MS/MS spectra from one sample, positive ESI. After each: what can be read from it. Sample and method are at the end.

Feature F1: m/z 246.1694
strong (>30%): 211.1328 [C12H19O3+ (H2O + NH3 lost)] 125.0960 [C8H13O+] 97.1012 [C7H13+] 189.1120 [C9H17O4+ (C3H7N lost)] 193.1222 [C12H17O2+ (2 H2O + NH3 lost)]
medium (5-30%): 125.0597 [C7H9O2+] 95.0855 [C7H11+] 83.0856 [C6H11+] 107.0855 [C8H11+] 212.1362
Result: Ion C12H24NO4+, likely [M+NH4]+ of C12H20O4; structure open. (p = 0.99). Observed at 129 s.

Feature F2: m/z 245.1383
strong (>30%): 125.0961 [C8H13O+] 97.1012 [C7H13+] 189.1121 [C9H17O4+ (C3H4O lost)] 211.1329 245.1382 [C12H21O5+ precursor]
medium (5-30%): 193.1223 83.0857 [C6H11+] 107.0856 [C8H11+] 171.1016 [C9H15O3+ (C3H6O2 lost)] 227.1280 [C12H19O4+ (H2O lost)]
Result: The ion is C12H21O5+. (p = 1.00). Observed at 130 s.

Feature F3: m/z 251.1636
strong (>30%): 133.1012 [C10H13+] 135.1168 [C10H15+] 109.1012 [C8H13+] 251.1637 [C15H23O3+ precursor] 169.1224 [C10H17O2+ (C5H6O lost)] 93.0699 [C7H9+] 123.0804 [C8H11O+] 151.1118 [C10H15O+] 193.1588 [C13H21O+ (C2H2O2 lost)] 125.0961 [C8H13O+]
Result: Ion C15H23O3+, likely [M+H]+ of C15H22O3; structure open. (p = 0.93). Observed at 137 s.

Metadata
Organism or sample type: Homo sapiens
MS platform: Q Exactive
Extract: ethanol-water (9:1)
Material: arm skin swab
Method: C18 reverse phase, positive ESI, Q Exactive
Time: day 4
